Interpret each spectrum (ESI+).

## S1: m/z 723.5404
mz 540.4745 h 100
mz 86.0964 h 64 assignment C5H12N+
mz 146.9816 h 54 assignment C2H5NaO4P+
mz 664.4675 h 49 assignment C36H68NNaO6P+ (C3H9N lost)
mz 541.4778 h 19
mz 723.5408 h 18 assignment precursor
mz 665.4706 h 11
mz 361.2737 h 9
mz 184.0730 h 6
mz 500.4831 h 6 assignment C34H62NO+
mz 364.2616 h 6
mz 81.0698 h 5 assignment C6H9+
mz 95.0856 h 5 assignment C7H11+
mz 71.0732 h 5
mz 93.0699 h 4 assignment C7H9+
mz 67.0545 h 4
mz 280.2626 h 4
mz 69.0701 h 3
mz 79.0543 h 3
mz 91.0542 h 3
mz 105.0699 h 3
mz 109.1010 h 3
mz 185.0769 h 2
mz 119.0853 h 2
mz 266.2836 h 2
Assignment: Ion C39H77N2NaO6P+, likely [M+Na]+ of C39H77N2O6P; structure open. Likely class: Sphingolipids. Retention time: 518 s.

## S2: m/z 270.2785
mz 270.2786 h 100 assignment precursor
mz 158.1537 h 44 assignment C9H20NO+ (C8H16 lost)
mz 71.0857 h 23 assignment C5H11+ (C12H25NO lost)
mz 57.0703 h 21 assignment C4H9+
mz 52.0314 h 2
Assignment: Ion C17H36NO+, likely [M+H]+ of C17H35NO; structure open. Retention time: 521 s.
Possible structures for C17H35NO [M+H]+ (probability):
- N,N-bis(2-ethylhexyl)formamide, CCCCC(CC)CN(C=O)CC(CC)CCCC (0.28)
- N,N-dioctylformamide, CCCCCCCCN(C=O)CCCCCCCC (0.06)
- N-octylnonanamide, CCCCCCCCNC(=O)CCCCCCCC (0.04)
- something else (0.62)

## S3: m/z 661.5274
mz 264.2681 h 100 assignment C18H34N+
mz 520.5077 h 89 assignment C34H66NO2+ (C2H8NO4P lost)
mz 502.4990 h 87 assignment C34H64NO+ (C2H10NO5P lost)
mz 280.2622 h 42 assignment C18H34NO+
mz 184.0735 h 27 assignment C5H15NO4P+
mz 521.5150 h 12
mz 237.1814 h 8
mz 83.0853 h 8 assignment C6H11+
mz 483.3153 h 7
mz 241.7677 h 7
mz 499.2676 h 7
mz 67.0544 h 7 assignment C5H7+
mz 86.9668 h 6
mz 125.0968 h 6 assignment C8H13O+
mz 221.1333 h 6 assignment C17H17+
mz 55.0545 h 5 assignment C4H7+
Assignment: The ion is C36H74N2O6P+. Likely class: Organic phosphoric acids and derivatives. Retention time: 523 s.

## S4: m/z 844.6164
mz 184.0732 h 100
mz 86.0965 h 70 assignment C5H12N+
mz 146.9818 h 41 assignment C2H5NaO4P+
mz 83.0856 h 11 assignment C6H11+
mz 185.0759 h 9
mz 104.1069 h 8 assignment C5H14NO+
mz 69.0701 h 8 assignment C5H9+
mz 97.1012 h 7 assignment C7H13+
mz 215.0322 h 7
mz 818.1237 h 7
mz 135.0014 h 6
mz 134.8688 h 6
mz 546.4394 h 6
Assignment: The ion is C48H88NNaO7P+. Likely class: Glycerophospholipids. Another ion of the same compound would help confirm this. Retention time: 523 s.

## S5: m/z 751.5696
mz 86.0964 h 100 assignment C5H12N+
mz 568.5056 h 83
mz 184.0732 h 74
mz 146.9816 h 66 assignment C2H5NaO4P+
mz 692.4970 h 49 assignment C38H72NNaO6P+ (C3H9N lost)
mz 361.2734 h 25
mz 569.5097 h 21
mz 95.0854 h 20 assignment C7H11+
mz 751.5704 h 17 assignment precursor
mz 71.0858 h 17 assignment C5H11+
mz 57.0703 h 16 assignment C4H9+
mz 567.4925 h 14
mz 91.0542 h 14 assignment C7H7+
mz 81.0700 h 14 assignment C6H9+
mz 390.2762 h 13
mz 67.0547 h 12 assignment C5H7+
mz 85.1011 h 7 assignment C6H13+
mz 79.0544 h 7 assignment C6H7+
mz 119.0854 h 7 assignment C9H11+
mz 69.0703 h 7 assignment C5H9+
mz 93.0698 h 7 assignment C7H9+
mz 57.0340 h 6 assignment C3H5O+
mz 105.0700 h 6 assignment C8H9+
mz 71.0732 h 5
mz 55.0546 h 5 assignment C4H7+
mz 528.5118 h 5
mz 107.0855 h 5 assignment C8H11+
mz 362.2752 h 5
Assignment: [M+Na]+ of SM 36:2;O2, C41H81N2O6P. Retention time: 528 s.

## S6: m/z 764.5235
mz 184.0732 h 100 assignment C5H15NO4P+
mz 86.0964 h 27 assignment C5H12N+
mz 146.9819 h 20
mz 81.0700 h 19 assignment C6H9+
mz 623.5035 h 17 assignment C41H67O4+ (C2H8NO4P lost)
mz 337.2733 h 17 assignment C21H37O3+
mz 95.0855 h 16 assignment C7H11+
mz 67.0546 h 15 assignment C5H7+
mz 79.0543 h 11 assignment C6H7+
mz 133.1010 h 6 assignment C10H13+
mz 624.5034 h 6
mz 185.0770 h 6
mz 105.0697 h 6 assignment C8H9+
mz 93.0697 h 6 assignment C7H9+
mz 109.1014 h 5 assignment C8H13+
mz 69.0704 h 5 assignment C5H9+
mz 91.0541 h 5 assignment C7H7+
mz 119.0855 h 5 assignment C9H11+
mz 104.1068 h 5 assignment C5H14NO+
mz 203.1805 h 4
mz 55.0548 h 4 assignment C4H7+
mz 540.4781 h 4
mz 83.0856 h 4
mz 121.1008 h 4
mz 164.0082 h 3
mz 147.1169 h 3
mz 95.1297 h 3
Assignment: The ion is C43H75NO8P+. Likely class: Glycerophospholipids. Retention time: 533 s.

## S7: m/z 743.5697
mz 184.0731 h 100
mz 86.0964 h 26 assignment C5H12N+
mz 560.5004 h 17
mz 146.9817 h 16 assignment C2H5NaO4P+
mz 601.5192 h 9
mz 57.0702 h 9 assignment C4H9+
mz 684.4971 h 9 assignment C36H72NNaO7P+ (C3H9N lost)
mz 602.5230 h 8
mz 71.0857 h 8 assignment C5H11+
mz 95.0855 h 6 assignment C7H11+
mz 81.0701 h 6 assignment C6H9+
mz 85.1012 h 5 assignment C6H13+
mz 67.0546 h 5 assignment C5H7+
mz 743.5616 h 4 assignment precursor
mz 60.0813 h 2
mz 69.0702 h 2
mz 185.0768 h 2
mz 121.1014 h 2
mz 83.0857 h 2
mz 683.4965 h 2
Assignment: The ion is C39H81N2NaO7P+. Retention time: 534 s.

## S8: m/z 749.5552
mz 184.0732 h 100
mz 566.4908 h 46
mz 86.0964 h 39 assignment C5H12N+
mz 146.9817 h 30 assignment C2H5NaO4P+
mz 690.4838 h 17 assignment C38H70NNaO6P+ (C3H9N lost)
mz 185.0765 h 14
mz 361.2744 h 13
mz 81.0700 h 10 assignment C6H9+
mz 67.0545 h 9 assignment C5H7+
mz 95.0855 h 9 assignment C7H11+
mz 91.0540 h 8 assignment C7H7+
mz 749.5596 h 8 assignment precursor
mz 186.0774 h 7
mz 567.4995 h 6
mz 119.0852 h 6 assignment C9H11+
mz 93.0698 h 6 assignment C7H9+
mz 105.0697 h 5 assignment C8H9+
mz 390.2770 h 5
mz 79.0544 h 5 assignment C6H7+
mz 124.9997 h 5
mz 71.0732 h 4
mz 69.0700 h 4 assignment C5H9+
mz 691.4846 h 4
mz 121.1011 h 4
mz 133.1010 h 4
mz 387.2891 h 3
mz 526.5007 h 3
Assignment: The ion is C41H79N2NaO6P+. Likely class: Sphingolipids. Retention time: 539 s.

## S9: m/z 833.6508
mz 184.0733 h 100
mz 146.9817 h 84 assignment C2H5NaO4P+
mz 86.0965 h 81 assignment C5H12N+
mz 650.5855 h 41
mz 774.5781 h 20 assignment C44H82NNaO6P+ (C3H9N lost)
mz 833.6599 h 7 assignment precursor
mz 651.5902 h 7
mz 71.0732 h 6
mz 95.0854 h 6 assignment C7H11+
mz 185.0777 h 6
mz 124.9996 h 6
mz 775.5725 h 5 assignment C43H81N2NaO6P+ (C4H10 lost)
mz 651.5270 h 5
mz 67.0547 h 5 assignment C5H7+
mz 81.0702 h 5 assignment C6H9+
mz 71.0857 h 5 assignment C5H11+
mz 93.0699 h 4 assignment C7H9+
mz 104.1071 h 4
mz 57.0703 h 3
mz 60.0812 h 3
mz 79.0543 h 3
mz 610.5919 h 3
mz 69.0701 h 3
mz 109.1010 h 2
Assignment: The ion is C47H91N2NaO6P+. Likely class: Sphingolipids. Retention time: 545 s.

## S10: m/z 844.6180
mz 184.0733 h 100
mz 86.0964 h 52 assignment C5H12N+
mz 146.9816 h 48 assignment C2H5NaO4P+
mz 69.0702 h 19 assignment C5H9+
mz 97.1012 h 18 assignment C7H13+
mz 785.5461 h 9 assignment C45H79NaO7P+ (C3H9N lost)
mz 83.0855 h 8 assignment C6H11+
mz 55.0546 h 7 assignment C4H7+
mz 661.5550 h 6
mz 57.0702 h 6 assignment C4H9+
mz 81.0699 h 6 assignment C6H9+
mz 71.0857 h 6 assignment C5H11+
mz 505.6541 h 5
mz 253.7828 h 5
mz 216.0798 h 5 assignment C16H10N+
mz 470.0677 h 5
mz 228.9189 h 4
mz 120.1497 h 4
Assignment: The ion is C48H88NNaO7P+. Likely class: Glycerophospholipids. Another ion of the same compound would help confirm this. Retention time: 554 s.

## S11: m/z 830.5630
mz 184.0733 h 100
mz 146.9818 h 57 assignment C2H5NaO4P+
mz 86.0964 h 50 assignment C5H12N+
mz 647.4993 h 17
mz 185.0759 h 9
mz 771.4887 h 5 assignment C43H73NaO8P+ (C3H9N lost)
mz 124.9998 h 4
mz 648.5098 h 3
mz 95.0856 h 3
mz 104.1066 h 3
mz 67.0544 h 3
mz 646.4871 h 2
mz 670.5118 h 2
mz 81.0700 h 2
mz 93.0699 h 2
Assignment: The ion is C46H82NNaO8P+. Likely class: Glycerophospholipids. Retention time: 556 s.

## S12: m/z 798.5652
mz 184.0732 h 100 assignment C5H15NO4P+
mz 86.0964 h 12 assignment C5H12N+
mz 185.0766 h 10
mz 124.9997 h 5 assignment C2H6O4P+
mz 60.0812 h 2
Assignment: [M+H]+ of PC 36:4;O, C44H80NO9P. Retention time: 561 s.

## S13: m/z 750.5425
mz 184.0731 h 100 assignment C5H15NO4P+
mz 361.2734 h 36 assignment C23H37O3+
mz 81.0700 h 22 assignment C6H9+
mz 95.0855 h 20 assignment C7H11+
mz 93.0699 h 19 assignment C7H9+
mz 390.2770 h 19
mz 67.0545 h 17 assignment C5H7+
mz 91.0542 h 17 assignment C7H7+
mz 86.0964 h 17 assignment C5H12N+
mz 119.0852 h 17 assignment C9H11+
mz 185.0769 h 14
mz 79.0544 h 12 assignment C6H7+
mz 105.0700 h 12 assignment C8H9+
mz 387.2895 h 12 assignment C25H39O3+
mz 107.0852 h 11 assignment C8H11+
mz 131.0854 h 9 assignment C10H11+
mz 121.1010 h 8 assignment C9H13+
mz 133.1008 h 8 assignment C10H13+
mz 292.2995 h 7 assignment C20H38N+
mz 203.1787 h 7 assignment C15H23+
mz 129.0546 h 7 assignment C6H9O3+
mz 146.9811 h 7
mz 69.0701 h 7 assignment C5H9+
mz 57.0703 h 6 assignment C4H9+
mz 566.4831 h 6
mz 109.1013 h 6 assignment C8H13+
mz 145.1008 h 3
mz 97.1012 h 3
Assignment: The ion is C43H77NO7P+. Likely class: Glycerophospholipids. Retention time: 569 s.

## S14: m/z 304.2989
mz 304.2989 h 100 assignment precursor
mz 80.0496 h 28 assignment C5H6N+
mz 90.9767 h 6
mz 223.2107 h 3
mz 208.0021 h 2
mz 143.9824 h 2
Assignment: The ion is C21H38N+. Likely class: Pyridines and derivatives. Retention time: 570 s.

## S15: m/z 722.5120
mz 184.0733 h 100 assignment C5H15NO4P+
mz 359.2583 h 35 assignment C23H35O3+
mz 364.2600 h 22 assignment C18H39NO4P+
mz 81.0700 h 17 assignment C6H9+
mz 67.0546 h 16 assignment C5H7+
mz 93.0699 h 16 assignment C7H9+
mz 95.0856 h 15 assignment C7H11+
mz 185.0768 h 14
mz 91.0542 h 14 assignment C7H7+
mz 79.0543 h 14 assignment C6H7+
mz 119.0854 h 11 assignment C9H11+
mz 131.0855 h 11 assignment C10H11+
mz 105.0696 h 11 assignment C8H9+
mz 86.0965 h 10 assignment C5H12N+
mz 121.1011 h 10 assignment C9H13+
mz 109.1012 h 9 assignment C8H13+
mz 107.0853 h 9 assignment C8H11+
mz 117.0697 h 9 assignment C9H9+
mz 266.2842 h 8 assignment C18H36N+
mz 133.1013 h 7 assignment C10H13+
mz 124.9998 h 6 assignment C2H6O4P+
mz 97.0647 h 6 assignment C6H9O+
mz 279.2681 h 6 assignment C19H35O+
mz 69.0702 h 5 assignment C5H9+
mz 201.1635 h 3
mz 540.4722 h 3
mz 360.2614 h 3
mz 159.1169 h 3
Assignment: The ion is C41H73NO7P+. Likely class: Glycerophospholipids. Retention time: 579 s.

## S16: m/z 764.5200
mz 623.5031 h 100 assignment C41H67O4+ (C2H8NO4P lost)
mz 184.0732 h 72 assignment C5H15NO4P+
mz 95.0854 h 40 assignment C7H11+
mz 57.0703 h 34 assignment C4H9+
mz 81.0699 h 33 assignment C6H9+
mz 91.0541 h 30 assignment C7H7+
mz 67.0545 h 26 assignment C5H7+
mz 71.0858 h 25 assignment C5H11+
mz 624.5060 h 24
mz 79.0543 h 24 assignment C6H7+
mz 93.0698 h 23 assignment C7H9+
mz 109.1012 h 18 assignment C8H13+
mz 85.1012 h 18 assignment C6H13+
mz 105.0696 h 17 assignment C8H9+
mz 119.0855 h 16 assignment C9H11+
mz 131.0855 h 16 assignment C10H11+
mz 117.0700 h 16 assignment C9H9+
mz 83.0856 h 15 assignment C6H11+
mz 86.0965 h 11 assignment C5H12N+
mz 69.0700 h 11 assignment C5H9+
mz 145.1010 h 11 assignment C11H13+
mz 313.2719 h 11 assignment C19H37O3+
mz 185.0767 h 9
mz 133.1013 h 9 assignment C10H13+
mz 107.0854 h 9 assignment C8H11+
mz 97.1011 h 8 assignment C7H13+
mz 123.1166 h 7 assignment C9H15+
mz 159.1170 h 7 assignment C12H15+
Assignment: The ion is C43H75NO8P+. Likely class: Glycerophospholipids. Retention time: 581 s.

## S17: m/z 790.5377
mz 184.0733 h 100 assignment C5H15NO4P+
mz 649.5189 h 15 assignment C43H69O4+ (C2H8NO4P lost)
mz 185.0771 h 15
mz 86.0966 h 12 assignment C5H12N+
mz 81.0701 h 7 assignment C6H9+
mz 67.0544 h 6 assignment C5H7+
mz 79.0544 h 6 assignment C6H7+
mz 83.0855 h 6 assignment C6H11+
mz 124.9999 h 6 assignment C2H6O4P+
mz 95.0856 h 6 assignment C7H11+
mz 186.0782 h 5
mz 93.0699 h 4 assignment C7H9+
mz 146.9816 h 4
mz 105.0699 h 4 assignment C8H9+
mz 69.0701 h 4
mz 91.0544 h 3
mz 145.1013 h 3
mz 121.1011 h 2
mz 131.0853 h 2
Assignment: The ion is C45H77NO8P+. Likely class: Glycerophospholipids. Retention time: 592 s.

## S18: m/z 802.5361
mz 184.0733 h 100
mz 146.9818 h 72 assignment C2H5NaO4P+
mz 86.0965 h 55 assignment C5H12N+
mz 619.4699 h 32
mz 185.0774 h 10
mz 743.4666 h 9
mz 283.9984 h 7
mz 124.9999 h 7
mz 620.4729 h 7
mz 95.0854 h 7 assignment C7H11+
mz 802.5304 h 6 assignment precursor
mz 81.0699 h 6 assignment C6H9+
mz 69.0702 h 4 assignment C5H9+
mz 311.2567 h 3
mz 67.0545 h 3
mz 71.0732 h 3
mz 93.0697 h 3
mz 135.1169 h 3
mz 91.0541 h 2
mz 83.0857 h 2
Assignment: The ion is C44H78NNaO8P+. Likely class: Glycerophospholipids. Retention time: 592 s.

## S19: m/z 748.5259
mz 184.0733 h 100 assignment C5H15NO4P+
mz 185.0770 h 16
mz 86.0965 h 11 assignment C5H12N+
mz 359.2585 h 7 assignment C23H35O3+
mz 124.9997 h 6 assignment C2H6O4P+
mz 67.0546 h 5 assignment C5H7+
mz 95.0854 h 5 assignment C7H11+
mz 390.2772 h 5
mz 81.0699 h 4 assignment C6H9+
mz 93.0698 h 4 assignment C7H9+
mz 91.0543 h 4
mz 186.0778 h 4
mz 60.0811 h 3
mz 119.0854 h 3
mz 79.0545 h 3
mz 117.0701 h 3
mz 131.0855 h 2
mz 121.1011 h 2
mz 69.0703 h 2
mz 105.0708 h 2
Assignment: The ion is C43H75NO7P+. Likely class: Glycerophospholipids. Retention time: 592 s.

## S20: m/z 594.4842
mz 104.1069 h 100 assignment C5H14NO+
mz 594.4865 h 19 assignment precursor
mz 184.0736 h 14 assignment C5H15NO4P+
mz 86.0963 h 10 assignment C5H12N+
mz 125.0000 h 4 assignment C2H6O4P+
mz 129.0728 h 3
mz 550.4858 h 3
mz 82.9345 h 3
mz 60.0812 h 3
mz 71.9007 h 2
Assignment: Ion C32H69NO6P+, likely [M+H]+ of C32H68NO6P; structure open. Likely class: Glycerophospholipids. Retention time: 598 s.

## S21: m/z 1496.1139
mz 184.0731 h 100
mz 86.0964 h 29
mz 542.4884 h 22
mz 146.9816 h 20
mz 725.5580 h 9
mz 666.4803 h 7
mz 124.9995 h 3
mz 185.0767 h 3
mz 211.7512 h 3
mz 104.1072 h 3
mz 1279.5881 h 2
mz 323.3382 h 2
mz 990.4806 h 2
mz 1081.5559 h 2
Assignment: Not annotated. Retention time: 599 s.

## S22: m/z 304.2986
mz 304.2986 h 100 assignment precursor
mz 80.0497 h 21 assignment C5H6N+
mz 151.0974 h 2
mz 75.9532 h 2
mz 54.9623 h 2
mz 61.9118 h 2
Assignment: The ion is C21H38N+. Likely class: Pyridines and derivatives. Retention time: 601 s.

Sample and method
Instrument: Q Exactive
Study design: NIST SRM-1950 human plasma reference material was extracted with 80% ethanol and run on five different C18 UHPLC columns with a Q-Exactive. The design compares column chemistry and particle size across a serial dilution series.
Run type: blank
Method: Kinetex 1.3 um C18
Title: NIST Standard Reference Material Human Serum - Column Comparability
